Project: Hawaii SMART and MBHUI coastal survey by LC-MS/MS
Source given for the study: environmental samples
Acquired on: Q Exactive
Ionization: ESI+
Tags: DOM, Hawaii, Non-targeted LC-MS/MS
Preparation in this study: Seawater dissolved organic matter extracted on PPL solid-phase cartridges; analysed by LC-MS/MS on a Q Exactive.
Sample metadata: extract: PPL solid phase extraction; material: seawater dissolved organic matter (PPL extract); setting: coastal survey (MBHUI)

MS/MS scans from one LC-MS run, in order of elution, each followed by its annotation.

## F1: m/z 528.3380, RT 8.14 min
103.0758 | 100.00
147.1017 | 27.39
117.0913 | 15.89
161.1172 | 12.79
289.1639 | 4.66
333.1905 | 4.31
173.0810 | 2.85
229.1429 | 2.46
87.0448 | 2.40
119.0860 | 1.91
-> Likely formula C24H46O11 ([M+NH4]+, ion C24H50NO11+).
Peak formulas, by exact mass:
103.0758 C5H11O2+
117.0913 C6H13O2+
147.1017 C7H15O3+
161.1172 C8H17O3+

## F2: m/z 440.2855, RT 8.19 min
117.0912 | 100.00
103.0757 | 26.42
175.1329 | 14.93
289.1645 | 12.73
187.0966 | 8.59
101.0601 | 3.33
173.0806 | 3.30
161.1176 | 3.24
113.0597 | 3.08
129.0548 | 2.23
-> Likely formula C20H38O9 ([M+NH4]+, ion C20H42NO9+).
Peak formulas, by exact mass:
103.0757 C5H11O2+
117.0912 C6H13O2+
175.1329 C9H19O3+
187.0966 C9H15O4+

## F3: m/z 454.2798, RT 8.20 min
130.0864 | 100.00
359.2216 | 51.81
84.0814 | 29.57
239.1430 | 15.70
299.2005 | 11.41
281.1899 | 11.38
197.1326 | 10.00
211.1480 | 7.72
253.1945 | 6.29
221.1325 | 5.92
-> Composition C24H40NO7+; not identified further.
Peak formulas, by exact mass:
197.1326 C15H17+
211.1480 C16H19+
221.1325 C17H17+
239.1430 C17H19O+
359.2216 C22H31O4+ loss of C2H9NO3

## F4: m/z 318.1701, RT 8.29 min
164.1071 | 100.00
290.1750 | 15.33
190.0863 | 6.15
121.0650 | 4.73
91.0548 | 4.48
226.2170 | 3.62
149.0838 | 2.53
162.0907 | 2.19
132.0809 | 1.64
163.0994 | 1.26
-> Composition C18H24NO4+; not identified further.
Peak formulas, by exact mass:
91.0548 C7H7+
121.0650 C8H9O+
164.1071 C10H14NO+
190.0863 C11H12NO2+
290.1750 C17H24NO3+ loss of CO

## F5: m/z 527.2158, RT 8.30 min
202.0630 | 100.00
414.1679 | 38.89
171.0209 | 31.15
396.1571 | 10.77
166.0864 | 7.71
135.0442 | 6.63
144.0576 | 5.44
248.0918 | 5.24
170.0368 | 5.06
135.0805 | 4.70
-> Not annotated.

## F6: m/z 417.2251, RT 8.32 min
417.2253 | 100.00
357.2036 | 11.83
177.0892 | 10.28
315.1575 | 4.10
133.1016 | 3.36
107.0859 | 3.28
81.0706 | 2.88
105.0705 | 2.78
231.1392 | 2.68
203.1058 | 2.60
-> Likely formula C22H34O6 ([M+Na]+, ion C22H34NaO6+).
Peak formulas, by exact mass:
81.0706 C6H9+
105.0705 C8H9+
107.0859 C8H11+
133.1016 C10H13+
177.0892 C9H14NaO2+
203.1058 C11H16NaO2+
231.1392 C15H19O2+
315.1575 C17H24NaO4+
357.2036 C20H30NaO4+ loss of C2H4O2
417.2253 C22H34NaO6+ precursor

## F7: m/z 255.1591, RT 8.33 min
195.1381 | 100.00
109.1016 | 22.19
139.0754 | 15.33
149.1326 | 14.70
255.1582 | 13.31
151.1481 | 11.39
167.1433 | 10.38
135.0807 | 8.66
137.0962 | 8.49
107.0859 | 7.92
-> Composition C14H23O4+; not identified further.
Peak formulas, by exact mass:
107.0859 C8H11+
109.1016 C8H13+
135.0807 C9H11O+
137.0962 C9H13O+
139.0754 C8H11O2+
149.1326 C11H17+
151.1481 C11H19+
167.1433 C11H19O+ loss of C3H4O3
195.1381 C12H19O2+ loss of C2H4O2
255.1582 C14H23O4+ precursor

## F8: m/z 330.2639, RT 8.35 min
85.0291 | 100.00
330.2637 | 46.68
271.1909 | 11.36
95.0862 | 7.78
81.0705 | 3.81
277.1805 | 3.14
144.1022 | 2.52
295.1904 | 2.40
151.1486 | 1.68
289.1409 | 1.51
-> Fragments are those of a acylcarnitine. Mass fits CAR 11:0, C18H35NO4, as [M+H]+. The spectrum gives chain length, not branching or attachment site.
Peak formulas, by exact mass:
85.0291 C4H5O2+
95.0862 C7H11+
271.1909 C15H27O4+ loss of C3H9N
330.2637 C18H36NO4+ precursor

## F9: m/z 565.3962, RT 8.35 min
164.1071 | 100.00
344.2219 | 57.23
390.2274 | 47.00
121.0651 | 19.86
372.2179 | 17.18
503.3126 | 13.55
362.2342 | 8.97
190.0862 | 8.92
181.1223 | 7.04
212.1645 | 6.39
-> No confident match or formula.

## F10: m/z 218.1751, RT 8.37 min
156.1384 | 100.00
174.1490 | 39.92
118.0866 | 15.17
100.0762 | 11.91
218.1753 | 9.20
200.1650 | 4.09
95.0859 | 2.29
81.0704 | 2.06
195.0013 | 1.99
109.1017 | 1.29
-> Composition C11H24NO3+; not identified further.
Peak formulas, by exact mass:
100.0762 C5H10NO+
118.0866 C5H12NO2+
156.1384 C9H18NO+ loss of C2H6O2
174.1490 C9H20NO2+ loss of C2H4O
200.1650 C11H22NO2+ loss of H2O
218.1753 C11H24NO3+ precursor

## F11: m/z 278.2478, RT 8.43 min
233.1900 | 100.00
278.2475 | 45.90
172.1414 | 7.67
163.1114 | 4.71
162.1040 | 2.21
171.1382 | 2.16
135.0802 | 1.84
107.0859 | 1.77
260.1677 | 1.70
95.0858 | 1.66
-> Ion formula probably C18H32NO+.
Peak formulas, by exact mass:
163.1114 C11H15O+
233.1900 C16H25O+ loss of C2H7N
278.2475 C18H32NO+ precursor

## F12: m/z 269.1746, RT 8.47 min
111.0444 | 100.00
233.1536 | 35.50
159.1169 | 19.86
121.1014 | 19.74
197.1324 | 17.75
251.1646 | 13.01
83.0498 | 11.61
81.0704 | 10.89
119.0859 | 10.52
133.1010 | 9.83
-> Composition C15H25O4+; not identified further. Possibly formed in the source.
Peak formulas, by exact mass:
81.0704 C6H9+
83.0498 C5H7O+
111.0444 C6H7O2+
119.0859 C9H11+
121.1014 C9H13+
133.1010 C10H13+
159.1169 C12H15+
197.1324 C15H17+ loss of H8O4
233.1536 C15H21O2+ loss of 2 H2O
251.1646 C15H23O3+ loss of H2O

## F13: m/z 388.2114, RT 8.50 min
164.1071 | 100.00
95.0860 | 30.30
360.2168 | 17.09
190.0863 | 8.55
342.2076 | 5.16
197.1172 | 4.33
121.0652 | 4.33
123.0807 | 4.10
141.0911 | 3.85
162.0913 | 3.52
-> Composition C22H30NO5+; not identified further.
Peak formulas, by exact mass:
95.0860 C7H11+
121.0652 C8H9O+
123.0807 C8H11O+
164.1071 C10H14NO+
190.0863 C11H12NO2+
197.1172 C11H17O3+
342.2076 C21H28NO3+ loss of CH2O2
360.2168 C21H30NO4+ loss of CO

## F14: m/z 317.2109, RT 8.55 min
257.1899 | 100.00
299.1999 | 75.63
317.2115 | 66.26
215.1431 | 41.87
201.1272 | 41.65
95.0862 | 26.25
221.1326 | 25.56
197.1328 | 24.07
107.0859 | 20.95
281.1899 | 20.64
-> Composition C20H29O3+; not identified further.
Peak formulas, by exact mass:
95.0862 C7H11+
107.0859 C8H11+
197.1328 C15H17+
201.1272 C14H17O+
215.1431 C15H19O+
221.1326 C17H17+ loss of C3H12O3
257.1899 C18H25O+ loss of C2H4O2
281.1899 C20H25O+ loss of 2 H2O
317.2115 C20H29O3+ precursor

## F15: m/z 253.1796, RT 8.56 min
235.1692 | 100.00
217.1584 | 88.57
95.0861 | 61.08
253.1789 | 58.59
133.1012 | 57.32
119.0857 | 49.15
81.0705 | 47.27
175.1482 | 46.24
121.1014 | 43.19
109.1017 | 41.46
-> Unassigned.

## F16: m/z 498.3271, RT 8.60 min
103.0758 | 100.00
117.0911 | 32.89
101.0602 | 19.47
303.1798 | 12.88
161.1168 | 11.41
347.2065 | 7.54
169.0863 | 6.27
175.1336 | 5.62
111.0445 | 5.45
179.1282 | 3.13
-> Likely formula C23H44O10 ([M+NH4]+, ion C23H48NO10+).
Peak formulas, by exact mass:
101.0602 C5H9O2+
103.0758 C5H11O2+
111.0445 C6H7O2+
117.0911 C6H13O2+
161.1168 C8H17O3+
169.0863 C9H13O3+
175.1336 C9H19O3+

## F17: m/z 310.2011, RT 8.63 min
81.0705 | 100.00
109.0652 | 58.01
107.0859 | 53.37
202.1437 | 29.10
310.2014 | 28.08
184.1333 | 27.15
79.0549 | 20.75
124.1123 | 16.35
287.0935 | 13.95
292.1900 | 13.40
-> Composition C17H28NO4+; not identified further.
Peak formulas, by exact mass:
79.0549 C6H7+
81.0705 C6H9+
107.0859 C8H11+
109.0652 C7H9O+
124.1123 C8H14N+
184.1333 C10H18NO2+
202.1437 C10H20NO3+
310.2014 C17H28NO4+ precursor

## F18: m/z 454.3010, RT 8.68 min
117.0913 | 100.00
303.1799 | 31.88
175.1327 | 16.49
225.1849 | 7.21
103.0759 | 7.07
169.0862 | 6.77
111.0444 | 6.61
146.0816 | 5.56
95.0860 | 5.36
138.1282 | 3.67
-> Likely formula C21H40O9 ([M+NH4]+, ion C21H44NO9+).
Peak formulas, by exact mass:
95.0860 C7H11+
103.0759 C5H11O2+
111.0444 C6H7O2+
117.0913 C6H13O2+
169.0862 C9H13O3+
175.1327 C9H19O3+
225.1849 C14H25O2+

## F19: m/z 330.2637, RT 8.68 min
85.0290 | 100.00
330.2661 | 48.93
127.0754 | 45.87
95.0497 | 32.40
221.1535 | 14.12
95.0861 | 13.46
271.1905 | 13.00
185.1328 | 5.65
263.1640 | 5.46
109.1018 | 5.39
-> acylcarnitine; CAR 11:0; C18H35NO4; [M+H]+.
Peak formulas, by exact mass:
85.0290 C4H5O2+
95.0497 C6H7O+
95.0861 C7H11+
109.1018 C8H13+
127.0754 C7H11O2+
271.1905 C15H27O4+ loss of C3H9N
330.2661 C18H36NO4+ precursor

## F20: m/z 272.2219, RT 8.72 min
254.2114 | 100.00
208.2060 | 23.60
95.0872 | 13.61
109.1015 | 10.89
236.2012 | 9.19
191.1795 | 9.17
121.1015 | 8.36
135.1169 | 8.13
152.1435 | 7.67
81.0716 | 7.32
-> Likely formula C15H29NO3 ([M+H]+, ion C15H30NO3+).
Structure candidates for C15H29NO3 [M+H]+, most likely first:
15-amino-15-oxopentadecanoic acid, NC(=O)CCCCCCCCCCCCCC(=O)O (in silico): 0.16
none of these: 0.84
Peak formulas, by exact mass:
109.1015 C8H13+
121.1015 C9H13+
135.1169 C10H15+
152.1435 C10H18N+
191.1795 C14H23+ loss of CH7NO3
208.2060 C14H26N+ loss of CH2O2 + H2O
236.2012 C15H26NO+ loss of 2 H2O
254.2114 C15H28NO2+ loss of H2O

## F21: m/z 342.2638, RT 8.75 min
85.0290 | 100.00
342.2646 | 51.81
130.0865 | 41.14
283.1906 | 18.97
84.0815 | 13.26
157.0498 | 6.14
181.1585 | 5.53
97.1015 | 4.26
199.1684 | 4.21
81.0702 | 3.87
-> [M+H]+ of CAR 12:1, C19H35NO4 (rule-based lipid annotation).
Peak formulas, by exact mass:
84.0815 C5H10N+
85.0290 C4H5O2+
97.1015 C7H13+
130.0865 C6H12NO2+
157.0498 C7H9O4+
181.1585 C12H21O+
283.1906 C16H27O4+ loss of C3H9N
342.2646 C19H36NO4+ precursor

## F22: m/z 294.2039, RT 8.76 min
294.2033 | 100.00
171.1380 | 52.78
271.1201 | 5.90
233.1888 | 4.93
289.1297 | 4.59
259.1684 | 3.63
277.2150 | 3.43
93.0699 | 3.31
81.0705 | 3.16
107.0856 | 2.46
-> Likely formula C15H29NO3 ([M+Na]+, ion C15H29NNaO3+). Another ion of the same compound would help confirm this.
Peak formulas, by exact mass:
81.0705 C6H9+
93.0699 C7H9+
107.0856 C8H11+
171.1380 C10H19O2+
233.1888 C14H26NaO+ loss of CH3NO2
294.2033 C15H29NNaO3+ precursor

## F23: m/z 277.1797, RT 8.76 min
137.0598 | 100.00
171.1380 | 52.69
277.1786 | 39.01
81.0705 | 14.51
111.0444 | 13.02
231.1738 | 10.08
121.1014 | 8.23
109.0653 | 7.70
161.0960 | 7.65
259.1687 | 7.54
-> Composition C17H25O3+; not identified further.
Peak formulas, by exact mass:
81.0705 C6H9+
109.0653 C7H9O+
111.0444 C6H7O2+
121.1014 C9H13+
137.0598 C8H9O2+
161.0960 C11H13O+
171.1380 C10H19O2+
277.1786 C17H25O3+ precursor

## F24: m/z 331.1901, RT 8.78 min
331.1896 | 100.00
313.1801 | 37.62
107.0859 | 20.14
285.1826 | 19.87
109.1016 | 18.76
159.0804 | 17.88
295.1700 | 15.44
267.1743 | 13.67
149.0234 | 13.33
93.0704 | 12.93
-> Composition C20H27O4+; not identified further.
Peak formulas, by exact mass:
93.0704 C7H9+
107.0859 C8H11+
109.1016 C8H13+
149.0234 C8H5O3+
159.0804 C11H11O+
267.1743 C19H23O+ loss of CH2O2 + H2O
295.1700 C20H23O2+ loss of 2 H2O
313.1801 C20H25O3+ loss of H2O
331.1896 C20H27O4+ precursor

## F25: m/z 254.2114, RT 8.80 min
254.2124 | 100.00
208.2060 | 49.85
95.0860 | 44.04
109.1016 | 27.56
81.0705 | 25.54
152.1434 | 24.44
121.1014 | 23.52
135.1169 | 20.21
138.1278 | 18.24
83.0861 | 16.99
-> Composition C15H28NO2+; not identified further.
Peak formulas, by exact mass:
81.0705 C6H9+
83.0861 C6H11+
95.0860 C7H11+
109.1016 C8H13+
121.1014 C9H13+
135.1169 C10H15+
138.1278 C9H16N+
152.1434 C10H18N+
208.2060 C14H26N+ loss of CH2O2
254.2124 C15H28NO2+ precursor

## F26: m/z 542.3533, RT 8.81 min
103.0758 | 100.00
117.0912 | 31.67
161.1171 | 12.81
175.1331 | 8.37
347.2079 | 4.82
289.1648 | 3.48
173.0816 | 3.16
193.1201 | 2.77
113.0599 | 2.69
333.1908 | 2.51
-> Likely formula C25H48O11 ([M+NH4]+, ion C25H52NO11+).
Peak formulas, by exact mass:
103.0758 C5H11O2+
117.0912 C6H13O2+
161.1171 C8H17O3+
175.1331 C9H19O3+

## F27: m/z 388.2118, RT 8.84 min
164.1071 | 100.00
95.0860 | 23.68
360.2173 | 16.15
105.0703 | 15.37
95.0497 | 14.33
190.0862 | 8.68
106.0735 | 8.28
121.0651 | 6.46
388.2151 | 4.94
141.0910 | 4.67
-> Composition C22H30NO5+; not identified further.
Peak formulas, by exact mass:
95.0497 C6H7O+
95.0860 C7H11+
105.0703 C8H9+
121.0651 C8H9O+
141.0910 C8H13O2+
164.1071 C10H14NO+
190.0862 C11H12NO2+
360.2173 C21H30NO4+ loss of CO
388.2151 C22H30NO5+ precursor

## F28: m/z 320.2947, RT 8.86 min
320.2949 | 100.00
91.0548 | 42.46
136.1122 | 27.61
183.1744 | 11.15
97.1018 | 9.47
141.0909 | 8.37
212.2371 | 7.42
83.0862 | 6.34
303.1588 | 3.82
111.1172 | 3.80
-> Composition C21H38NO+; not identified further. Class: Benzene and substituted derivatives.
Peak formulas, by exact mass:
83.0862 C6H11+
91.0548 C7H7+
97.1018 C7H13+
111.1172 C8H15+
136.1122 C9H14N+
183.1744 C12H23O+
212.2371 C14H30N+
320.2949 C21H38NO+ precursor

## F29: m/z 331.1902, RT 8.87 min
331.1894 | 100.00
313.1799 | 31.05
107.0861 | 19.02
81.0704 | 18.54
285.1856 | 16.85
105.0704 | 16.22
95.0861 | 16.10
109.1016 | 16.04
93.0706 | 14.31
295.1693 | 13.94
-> Unassigned.

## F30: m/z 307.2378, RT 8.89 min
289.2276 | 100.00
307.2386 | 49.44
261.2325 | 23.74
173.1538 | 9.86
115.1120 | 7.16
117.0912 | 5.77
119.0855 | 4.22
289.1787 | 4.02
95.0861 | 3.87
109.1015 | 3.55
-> Likely formula C18H30N2O2 ([M+H]+, ion C18H31N2O2+).
Peak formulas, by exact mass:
115.1120 C7H15O+
117.0912 C6H13O2+
119.0855 C9H11+
173.1538 C10H21O2+
261.2325 C17H29N2+ loss of CH2O2
289.2276 C18H29N2O+ loss of H2O
307.2386 C18H31N2O2+ precursor

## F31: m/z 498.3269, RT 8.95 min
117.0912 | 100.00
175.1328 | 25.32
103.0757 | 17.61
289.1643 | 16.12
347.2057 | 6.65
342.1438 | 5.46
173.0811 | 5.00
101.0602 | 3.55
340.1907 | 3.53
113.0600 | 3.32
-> Likely formula C23H44O10 ([M+NH4]+, ion C23H48NO10+).
Peak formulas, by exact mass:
103.0757 C5H11O2+
117.0912 C6H13O2+
173.0811 C8H13O4+
175.1328 C9H19O3+

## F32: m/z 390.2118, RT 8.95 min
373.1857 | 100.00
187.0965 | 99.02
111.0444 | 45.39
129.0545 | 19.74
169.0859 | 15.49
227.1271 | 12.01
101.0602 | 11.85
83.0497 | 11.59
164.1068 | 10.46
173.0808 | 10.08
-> Composition C18H32NO8+; not identified further. Class: Carboxylic acids and derivatives.
Peak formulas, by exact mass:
83.0497 C5H7O+
101.0602 C5H9O2+
111.0444 C6H7O2+
129.0545 C6H9O3+
164.1068 C10H14NO+
169.0859 C9H13O3+
173.0808 C8H13O4+
187.0965 C9H15O4+
373.1857 C18H29O8+ loss of NH3

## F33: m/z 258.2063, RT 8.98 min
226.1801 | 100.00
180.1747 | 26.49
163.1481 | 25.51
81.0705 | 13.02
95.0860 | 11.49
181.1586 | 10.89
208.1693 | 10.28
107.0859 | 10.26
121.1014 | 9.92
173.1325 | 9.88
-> Composition C14H28NO3+; not identified further. Class: Fatty Acyls.
Peak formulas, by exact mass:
81.0705 C6H9+
95.0860 C7H11+
107.0859 C8H11+
121.1014 C9H13+
163.1481 C12H19+ loss of C2H9NO3
173.1325 C13H17+ loss of CH11NO3
180.1747 C12H22N+ loss of C2H6O3
181.1586 C12H21O+ loss of C2H7NO2
208.1693 C13H22NO+ loss of CH6O2
226.1801 C13H24NO2+ loss of CH4O

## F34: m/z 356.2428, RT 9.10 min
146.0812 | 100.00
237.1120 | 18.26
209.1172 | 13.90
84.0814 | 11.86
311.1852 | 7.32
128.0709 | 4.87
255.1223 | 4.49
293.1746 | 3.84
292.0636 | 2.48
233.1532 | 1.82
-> Composition C19H34NO5+; not identified further.
Peak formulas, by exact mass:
84.0814 C5H10N+
128.0709 C6H10NO2+
146.0812 C6H12NO3+
209.1172 C12H17O3+
311.1852 C17H27O5+ loss of C2H7N

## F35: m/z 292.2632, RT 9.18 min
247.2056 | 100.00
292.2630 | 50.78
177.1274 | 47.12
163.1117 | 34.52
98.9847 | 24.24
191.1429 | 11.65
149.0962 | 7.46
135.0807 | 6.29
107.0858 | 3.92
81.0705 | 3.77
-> Composition C19H34NO+; not identified further. Class: Benzene and substituted derivatives.
Peak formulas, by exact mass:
135.0807 C9H11O+
149.0962 C10H13O+
163.1117 C11H15O+
177.1274 C12H17O+
191.1429 C13H19O+
247.2056 C17H27O+ loss of C2H7N
292.2630 C19H34NO+ precursor

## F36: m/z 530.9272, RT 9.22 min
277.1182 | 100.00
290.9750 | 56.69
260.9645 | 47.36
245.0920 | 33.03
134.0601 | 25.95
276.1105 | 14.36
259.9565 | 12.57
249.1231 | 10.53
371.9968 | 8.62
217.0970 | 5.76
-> No annotation.

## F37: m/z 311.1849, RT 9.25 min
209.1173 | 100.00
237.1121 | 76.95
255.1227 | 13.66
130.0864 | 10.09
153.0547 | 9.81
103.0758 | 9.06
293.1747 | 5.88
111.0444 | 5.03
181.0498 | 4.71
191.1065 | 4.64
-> Ion formula probably C17H27O5+.
Peak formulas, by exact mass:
103.0758 C5H11O2+
111.0444 C6H7O2+
153.0547 C8H9O3+
181.0498 C9H9O4+
191.1065 C12H15O2+
209.1173 C12H17O3+
237.1121 C13H17O4+ loss of C4H10O
255.1227 C13H19O5+ loss of C4H8
293.1747 C17H25O4+ loss of H2O

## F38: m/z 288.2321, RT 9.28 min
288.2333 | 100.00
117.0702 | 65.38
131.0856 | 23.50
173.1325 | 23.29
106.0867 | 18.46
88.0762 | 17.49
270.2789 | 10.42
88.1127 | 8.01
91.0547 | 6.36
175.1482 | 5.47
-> Composition C19H30NO+; not identified further.
Peak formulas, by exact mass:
88.0762 C4H10NO+
88.1127 C5H14N+
91.0547 C7H7+
117.0702 C9H9+
131.0856 C10H11+
173.1325 C13H17+
175.1482 C13H19+
288.2333 C19H30NO+ precursor
